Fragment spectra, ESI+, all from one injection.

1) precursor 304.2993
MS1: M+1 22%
strong (>30%): 58.0650 [C3H8N+] 91.0541 [C7H7+] 304.2996 [C21H38N+ precursor]
medium (5-30%): 212.2370 [C14H30N+]
weak (<5%): 150.8549
What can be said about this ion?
Benzododecinium, CCCCCCCCCCCC[N+](C)(C)Cc1ccccc1 or a close isomer (C21H38N, [M]+). Class: Benzene and substituted derivatives. Estimated probability 0.97. Observed at 0.4 min. Energy setting: 50.
Possible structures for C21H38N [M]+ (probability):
- 97% Benzododecinium, CCCCCCCCCCCC[N+](C)(C)Cc1ccccc1
- 3% not listed

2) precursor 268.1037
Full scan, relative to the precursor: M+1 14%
strong (>30%): 136.0617 [C5H6N5+]
medium (5-30%): 166.0379 [C7H6N2O3+•] 240.0496 263.8145
Identity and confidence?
Composition C10H14N5O4+; not identified further. Estimated probability 0.90. Observed at 0.4 min. Energy setting: 50.
Possible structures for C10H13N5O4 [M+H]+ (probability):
- 15% 2-(hydroxymethyl)-5-(2-imino-1H-purin-9-yl)oxolane-3,4-diol, N=c1nc2c(c[nH]1)ncn2C1OC(CO)C(O)C1O
- 6% 2-(6-aminopurin-9-yl)oxane-3,4,5-triol, Nc1ncnc2c1ncn2C1OCC(O)C(O)C1O
- 5% Adenosine, Nc1ncnc2c1ncn2C1OC(CO)C(O)C1O
- 3% Nc1nncc2c1ncn2C1OC(CO)C(O)C1O
- 71% not listed

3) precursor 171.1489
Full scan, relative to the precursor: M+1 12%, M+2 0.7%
strong (>30%): 46.0650 [C2H8N+] 55.0542 [C4H7+] 72.0444 [C3H6NO+] 89.0708 [C3H9N2O+] 171.1498 [C9H19N2O+ precursor]
medium (5-30%): 57.0701 [C4H9+] 83.0858 [C6H11+ from *C1CCCCC1] 99.0019
What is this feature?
3-Cyclohexyl-1,1-dimethylurea, CN(C)C(=O)NC1CCCCC1; C9H18N2O, [M+H]+. No standard was run. Estimated probability 0.92. Observed at 0.4 min. Energy setting: 50.
Possible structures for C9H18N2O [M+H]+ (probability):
- 92% 3-Cyclohexyl-1,1-dimethylurea, CN(C)C(=O)NC1CCCCC1
- 8% not listed

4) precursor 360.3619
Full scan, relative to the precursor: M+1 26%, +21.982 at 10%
strong (>30%): 58.0651 [C3H8N+] 91.0545 [C7H7+] 241.1695 360.3635 [C25H46N+ precursor]
medium (5-30%): 303.0059
What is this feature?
Composition C25H46N+; not identified further. Estimated probability 1.00. Observed at 0.4 min. Energy setting: 50.

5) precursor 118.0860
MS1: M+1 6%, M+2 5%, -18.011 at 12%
strong (>30%): 72.0806 [C4H10N+] 118.0863 [C5H12NO2+ precursor]
medium (5-30%): 42.0150 59.0728 86.0962 112.1166
Annotation?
Composition C5H12NO2+; not identified further. Class: Carboxylic acids and derivatives. Estimated probability 1.00. Observed at 0.5 min. Energy setting: 50.

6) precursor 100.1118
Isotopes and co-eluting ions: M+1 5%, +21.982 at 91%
strong (>30%): 55.0543 [C4H7+] 83.0860 [C6H11+] 100.1118 [C6H14N+ precursor]
medium (5-30%): 64.8927
What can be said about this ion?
Composition C6H14N+; not identified further. Estimated probability 1.00. Observed at 0.5 min. Energy setting: 50.

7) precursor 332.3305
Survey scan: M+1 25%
strong (>30%): 58.0650 [C3H8N+] 91.0541 [C7H7+] 332.3308 [C23H42N+ precursor]
medium (5-30%): 240.2683 [C16H34N+]
weak (<5%): 240.2995
What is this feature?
Benzyl-dimethyl-tetradecylammonium, CCCCCCCCCCCCCC[N+](C)(C)Cc1ccccc1 or a close isomer (C23H42N, [M]+). Estimated probability 0.97. Observed at 0.5 min. Energy setting: 50.
Possible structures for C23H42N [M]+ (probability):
- 97% Benzyl-dimethyl-tetradecylammonium, CCCCCCCCCCCCCC[N+](C)(C)Cc1ccccc1
- 3% not listed

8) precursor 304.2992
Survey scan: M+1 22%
strong (>30%): 58.0650 [C3H8N+] 91.0541 [C7H7+] 304.2993 [C21H38N+ precursor]
medium (5-30%): 212.2370 [C14H30N+]
weak (<5%): 115.0429
Annotation?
Benzododecinium, CCCCCCCCCCCC[N+](C)(C)Cc1ccccc1 or a close isomer (C21H38N, [M]+). Class: Benzene and substituted derivatives. Estimated probability 0.97. Observed at 0.5 min. Energy setting: 50.
Possible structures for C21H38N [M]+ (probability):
- 97% Benzododecinium, CCCCCCCCCCCC[N+](C)(C)Cc1ccccc1
- 3% not listed

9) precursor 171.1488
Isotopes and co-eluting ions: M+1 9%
strong (>30%): 46.0649 [C2H8N+] 55.0542 [C4H7+] 72.0443 [C3H6NO+] 83.0854 [C6H11+ from *C1CCCCC1] 89.0711 [C3H9N2O+] 171.1496 [C9H19N2O+ precursor]
What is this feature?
3-Cyclohexyl-1,1-dimethylurea, CN(C)C(=O)NC1CCCCC1; C9H18N2O, [M+H]+. No standard was run. Estimated probability 0.92. Observed at 0.5 min. Energy setting: 50.
Possible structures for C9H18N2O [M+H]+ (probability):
- 92% 3-Cyclohexyl-1,1-dimethylurea, CN(C)C(=O)NC1CCCCC1
- 8% not listed

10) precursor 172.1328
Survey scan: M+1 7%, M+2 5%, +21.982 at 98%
strong (>30%): 67.0543 [C5H7+] 109.1013 [C8H13+]
medium (5-30%): 60.9385 63.9346
Which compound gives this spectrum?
Composition C9H18NO2+; not identified further. Estimated probability 0.99. Observed at 0.5 min. Energy setting: 50.

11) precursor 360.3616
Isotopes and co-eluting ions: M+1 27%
strong (>30%): 58.0650 [C3H8N+] 91.0544 [C7H7+] 268.2997 [C18H38N+] 360.3627 [C25H46N+ precursor]
medium (5-30%): 58.9826 177.0101 329.0984
What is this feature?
Cetalkonium, CCCCCCCCCCCCCCCC[N+](C)(C)Cc1ccccc1 or a close isomer (C25H46N, [M]+). Estimated probability 0.94. Observed at 0.5 min. Energy setting: 50.
Possible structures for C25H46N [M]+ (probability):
- 47% Cetalkonium, CCCCCCCCCCCCCCCC[N+](C)(C)Cc1ccccc1
- 53% not listed

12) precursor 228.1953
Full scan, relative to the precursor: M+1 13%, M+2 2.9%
strong (>30%): 55.0540 [C4H7+] 67.0544 [C5H7+] 69.0700 [C5H9+] 95.0858 [C7H11+]
Identity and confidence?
Composition C13H26NO2+; not identified further. Estimated probability 0.99. Observed at 0.5 min. Energy setting: 50.

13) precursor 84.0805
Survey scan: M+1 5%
strong (>30%): 42.0338 [C2H4N+]
medium (5-30%): 40.0013 60.9716
What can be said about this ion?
Composition C5H10N+; not identified further. Possibly formed in the source. Estimated probability 0.98. Observed at 0.5 min. Energy setting: 50.

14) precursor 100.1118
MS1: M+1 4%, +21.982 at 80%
strong (>30%): 55.0541 [C4H7+] 100.1118 [C6H14N+ precursor]
medium (5-30%): 83.0856 [C6H11+]
Best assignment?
Composition C6H14N+; not identified further. Estimated probability 1.00. Observed at 0.6 min. Energy setting: 50.

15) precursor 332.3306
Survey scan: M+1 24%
strong (>30%): 58.0650 [C3H8N+] 91.0541 [C7H7+] 332.3307 [C23H42N+ precursor]
medium (5-30%): 240.2683 [C16H34N+]
Which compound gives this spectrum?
Benzyl-dimethyl-tetradecylammonium, CCCCCCCCCCCCCC[N+](C)(C)Cc1ccccc1 or a close isomer (C23H42N, [M]+). Estimated probability 0.97. Observed at 0.6 min. Energy setting: 50.
Possible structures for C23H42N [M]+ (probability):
- 97% Benzyl-dimethyl-tetradecylammonium, CCCCCCCCCCCCCC[N+](C)(C)Cc1ccccc1
- 3% not listed

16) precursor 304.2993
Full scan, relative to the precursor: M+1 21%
strong (>30%): 58.0650 [C3H8N+] 91.0541 [C7H7+] 304.2997 [C21H38N+ precursor]
medium (5-30%): 212.2368 [C14H30N+]
weak (<5%): 52.9042 254.9569
What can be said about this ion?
Composition C21H38N+; not identified further. Estimated probability 1.00. Observed at 0.6 min. Energy setting: 50.

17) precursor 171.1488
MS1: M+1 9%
strong (>30%): 46.0651 [C2H8N+] 55.0541 [C4H7+] 72.0445 [C3H6NO+] 83.0852 [C6H11+ from *C1CCCCC1] 89.0713 [C3H9N2O+] 171.1492 [C9H19N2O+ precursor]
medium (5-30%): 73.9596 120.9175 168.9766
Annotation?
3-Cyclohexyl-1,1-dimethylurea, CN(C)C(=O)NC1CCCCC1; C9H18N2O, [M+H]+. No standard was run. Estimated probability 0.91. Observed at 0.6 min. Energy setting: 50.
Possible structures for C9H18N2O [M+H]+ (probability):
- 91% 3-Cyclohexyl-1,1-dimethylurea, CN(C)C(=O)NC1CCCCC1
- 9% not listed

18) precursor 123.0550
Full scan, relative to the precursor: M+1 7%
strong (>30%): 123.0552 [C6H7N2O+ precursor]
medium (5-30%): 76.0943 80.0495 [C5H6N+]
weak (<5%): 64.9377 78.0337 [C5H4N+] 88.9708 101.9598
Which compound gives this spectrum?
C6H7N2O+; most likely C6H6N2O as [M+H]+. No structure assigned. Estimated probability 0.95. Observed at 0.6 min. Energy setting: 50.
Possible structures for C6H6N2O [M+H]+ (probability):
- 37% Nicotinamide, NC(=O)c1cccnc1
- 5% Isonicotinamide, NC(=O)c1ccncc1
- 58% not listed

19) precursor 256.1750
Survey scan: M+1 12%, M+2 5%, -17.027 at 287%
strong (>30%): 89.0596 [C4H9O2+] 106.9442
Annotation?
Composition C10H26NO6+; not identified further. Another ion of the same compound would help confirm this. Estimated probability 0.95. Observed at 0.6 min. Energy setting: 50.

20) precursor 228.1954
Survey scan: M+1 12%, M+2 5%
strong (>30%): 55.0543 [C4H7+] 67.0542 [C5H7+] 81.0704 [C6H9+] 83.0852 [C6H11+] 95.0855 [C7H11+] 109.1014 [C8H13+]
Which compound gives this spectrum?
Composition C13H26NO2+; not identified further. Estimated probability 1.00. Observed at 0.6 min. Energy setting: 50.

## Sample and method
Organism: Homo sapiens (uninfected)
MS platform: Thermo Orbitrap Exploris 240
Treatment: vehicle (DMSO)
Material: red blood cells
Health: uninfected
Time: 12 h
Sample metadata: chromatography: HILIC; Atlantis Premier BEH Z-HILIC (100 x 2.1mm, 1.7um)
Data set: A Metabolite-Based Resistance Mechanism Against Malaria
